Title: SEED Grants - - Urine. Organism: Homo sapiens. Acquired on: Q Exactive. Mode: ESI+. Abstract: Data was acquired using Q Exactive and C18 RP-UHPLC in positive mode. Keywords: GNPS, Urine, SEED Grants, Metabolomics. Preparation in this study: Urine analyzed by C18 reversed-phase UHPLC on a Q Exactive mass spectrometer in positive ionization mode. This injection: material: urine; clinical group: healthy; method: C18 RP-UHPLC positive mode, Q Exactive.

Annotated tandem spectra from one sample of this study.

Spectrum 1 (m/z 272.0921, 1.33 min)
61.040 3
72.081 1 C4H10N+
81.070 1 C6H9+
85.028 2 C4H5O2+
93.070 3 C7H9+
105.033 4 C7H5O+
105.070 5 C8H9+
110.060 5 C6H8NO+
147.080 1 C10H11O+
151.075 4 C9H11O2+
152.032 9 C5H7NNaO3+
167.056 3
184.077 2 C7H15NNaOS+
186.020 32 C5H9NNaO3S+
192.066 4
207.063 5
211.108 7
230.082 3 C8H17NNaO3S+
272.092 100 precursor
Likely formula C10H19NO4S ([M+Na]+, ion C10H19NNaO4S+). Estimated probability 0.91.
Possible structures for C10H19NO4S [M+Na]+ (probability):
N-acetylfelinine*, CC(=O)NC(CSC(C)(C)CCO)C(=O)O, p=0.38
none of these, p=0.62

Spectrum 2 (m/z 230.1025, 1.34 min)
61.040 17
70.065 100 C4H8N+
71.069 7
83.049 34 C5H7O+
86.096 17 C5H12N+
105.033 19 C7H5O+
109.065 12 C7H9O+
116.071 6 C5H10NO2+
124.076 8 C7H10NO+
126.091 10 C7H12NO+
127.076 6 C7H11O2+
128.107 10 C7H14NO+
130.050 8 C5H8NO3+
132.066 22 C5H10NO3+
137.060 27 C8H9O2+
142.086 16 C7H12NO2+
166.086 7 C9H12NO2+
184.097 24 C9H14NO3+
185.129 12
210.045 9
212.091 7 C10H14NO4+
230.102 6 precursor
Likely formula C10H15NO5 ([M+H]+, ion C10H16NO5+). Estimated probability 0.94.

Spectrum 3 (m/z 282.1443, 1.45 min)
61.040 30
84.081 38 C5H10N+
89.060 38 C4H9O2+
130.050 14 C5H8NO3+
130.087 7 C6H12NO2+
133.086 18 C6H13O3+
134.096 63 C9H12N+
147.091 10 C9H11N2+
150.077 12
176.118 10 C10H14N3+
178.086 100 C10H12NO2+
194.027 9
194.129 49 C10H16N3O+
195.071 6
196.055 6
210.044 8
219.123 20
236.141 20
238.076 23
247.108 23 C13H15N2O3+
254.033 6
265.117 26 C13H17N2O4+
Likely formula C13H16N2O4 ([M+NH4]+, ion C13H20N3O4+). Estimated probability 0.88.

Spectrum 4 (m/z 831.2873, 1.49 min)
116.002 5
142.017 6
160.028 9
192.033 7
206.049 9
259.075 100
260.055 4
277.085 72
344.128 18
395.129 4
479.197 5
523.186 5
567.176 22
Not annotated.

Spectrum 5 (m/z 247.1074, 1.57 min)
83.060 8 C4H7N2+
84.044 89 C4H6NO+
85.028 34 C4H5O2+
91.054 49 C7H7+ benzyl/tropylium
101.071 6 C4H9N2O+
102.055 16 C4H8NO2+
129.066 10 C5H9N2O2+
130.050 100 C5H8NO3+ from *C(CCC(N)=O)C(=O)O
136.076 99 C8H10NO+ from *NC(=O)Cc1ccccc1
187.096 6
[M+H-H2O]+ of C13H16N2O4: Phenylacetylglutamine, NC(=O)CCC(NC(=O)Cc1ccccc1)C(=O)O. Estimated probability 0.90.
Possible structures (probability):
Phenylacetylglutamine, NC(=O)CCC(NC(=O)Cc1ccccc1)C(=O)O as [M+H-H2O]+, p=0.90
Antineoplaston A10, O=C1CCC(NC(=O)Cc2ccccc2)C(=O)N1 as [M+H]+, p=0.07
none of these, p=0.03

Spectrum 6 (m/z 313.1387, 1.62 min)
84.081 14 C5H10N+
85.028 11 C4H5O2+
87.044 27 C4H7O2+
89.060 21 C4H9O2+
91.054 20 C7H7+
103.039 33 C4H7O3+
121.076 18 C7H9N2+
130.050 25 C5H8NO3+
131.053 15
132.054 15
133.086 11 C6H13O3+
149.071 11 C8H9N2O+
163.086 28 C9H11N2O+
173.071 57
191.081 48 C10H11N2O2+
209.092 12 C10H13N2O3+
219.077 96 C11H11N2O3+
237.087 100 C11H13N2O4+
267.133 16 C13H19N2O4+
277.118 13 C14H17N2O4+
295.128 40 C14H19N2O5+
313.139 51 precursor
Likely formula C14H20N2O6 ([M+H]+, ion C14H21N2O6+). Estimated probability 0.76.

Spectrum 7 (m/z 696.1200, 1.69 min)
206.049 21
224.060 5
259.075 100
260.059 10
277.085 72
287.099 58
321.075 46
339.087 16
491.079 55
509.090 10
Unknown.

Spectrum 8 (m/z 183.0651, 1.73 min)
79.054 15 C6H7+
107.049 100 C7H7O+
108.052 13
111.044 24 C6H7O2+
113.964 6
140.070 10
181.051 4
Likely formula C9H10O4 ([M+H]+, ion C9H11O4+). Estimated probability 0.97.
